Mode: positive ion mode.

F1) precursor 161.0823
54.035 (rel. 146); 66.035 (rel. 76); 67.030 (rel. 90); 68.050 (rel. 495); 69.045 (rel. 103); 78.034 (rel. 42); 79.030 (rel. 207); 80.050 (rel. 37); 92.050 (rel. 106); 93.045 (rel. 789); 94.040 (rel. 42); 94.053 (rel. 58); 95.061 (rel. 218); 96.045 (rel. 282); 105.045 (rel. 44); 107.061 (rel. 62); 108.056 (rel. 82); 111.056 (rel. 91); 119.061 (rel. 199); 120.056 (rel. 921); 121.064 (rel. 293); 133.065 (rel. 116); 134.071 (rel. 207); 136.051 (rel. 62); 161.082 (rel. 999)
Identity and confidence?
Ion formula C8H9N4+; adduct and structure open. tR 0.1 min.
Assigned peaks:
  161.082: C8H9N4+ precursor
  134.071: C7H8N3+ (loss of HCN)
  121.064: C6H7N3+•
  120.056: C6H6N3+ (loss of C2H3N)
  119.061: C7H7N2+ (loss of CH2N2)
  108.056: C5H6N3+ (loss of C3H3N)
  107.061: C6H7N2+ (loss of C2H2N2)
  105.045: C6H5N2+ (loss of C2H4N2)
  95.061: C5H7N2+ (loss of C3H2N2)
  94.040: C4H4N3+ (loss of C4H5N)
  93.045: C5H5N2+ (loss of C3H4N2)
  92.050: C6H6N+ (loss of C2H3N3)
  80.050: C5H6N+ (loss of C3H3N3)
  79.030: C4H3N2+ (loss of C4H6N2)
  78.034: C5H4N+ (loss of C3H5N3)
  69.045: C3H5N2+ (loss of C5H4N2)
  68.050: C4H6N+ (loss of C4H3N3)
  67.030: C3H3N2+ (loss of C5H6N2)
  66.035: C4H4N+ (loss of C4H5N3)
  54.035: C3H4N+

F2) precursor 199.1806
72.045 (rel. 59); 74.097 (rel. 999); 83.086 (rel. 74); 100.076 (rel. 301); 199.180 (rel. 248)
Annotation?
C11H23N2O+; most likely C11H22N2O as [M+H]+. No structure assigned. Likely class: Organic carbonic acids and derivatives. tR 0.1 min.
Assigned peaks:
  199.180: C11H23N2O+ precursor
  100.076: C5H10NO+ (loss of C6H13N)
  83.086: C6H11+
  74.097: C4H12N+
  72.045: C3H6NO+
Chance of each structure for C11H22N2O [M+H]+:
  3-cyclohexyl-1,1-diethylurea, CCN(CC)C(=O)NC1CCCCC1, p=0.20
  other, p=0.80

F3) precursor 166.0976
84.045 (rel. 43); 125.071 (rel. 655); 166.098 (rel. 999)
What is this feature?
Ion formula C8H12N3O+; adduct and structure open. tR 0.1 min.
Assigned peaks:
  166.098: C8H12N3O+ precursor
  125.071: C6H9N2O+ (loss of C2H3N)
  84.045: C4H6NO+ (loss of C4H6N2)

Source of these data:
MS platform: Q Exactive HF
Preparation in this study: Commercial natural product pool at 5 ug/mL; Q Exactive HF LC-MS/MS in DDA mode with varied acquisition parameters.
Method: DDA, isotope exclusion on
Dose: 5 ug/mL
Material: commercial natural products pool
Dataset: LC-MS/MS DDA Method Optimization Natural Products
Keywords: Natural compounds, Parameters, DDA
